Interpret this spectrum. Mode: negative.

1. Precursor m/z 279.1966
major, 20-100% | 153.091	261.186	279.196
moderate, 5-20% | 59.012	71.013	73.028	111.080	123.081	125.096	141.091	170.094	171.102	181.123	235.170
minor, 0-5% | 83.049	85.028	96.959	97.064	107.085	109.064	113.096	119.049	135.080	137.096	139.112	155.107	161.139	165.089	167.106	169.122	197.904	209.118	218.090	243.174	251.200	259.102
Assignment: Likely formula C17H28O3 ([M-H]-, ion C17H27O3-).
Fragment ions: 279.196: C17H27O3- precursor | 261.186: C17H25O2- (loss of H2O) | 235.170: C15H23O2- (loss of C2H4O) | 209.118: C12H17O3- (loss of C5H10) | 181.123: C11H17O2- (loss of C6H10O) | 171.102: C9H15O3- (loss of C8H12) | 155.107: C9H15O2- (loss of C8H12O) | 153.091: C9H13O2- (loss of C8H14O) | 123.081: C8H11O- (loss of C9H16O2)

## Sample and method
MS platform: Q Exactive Orbitrap
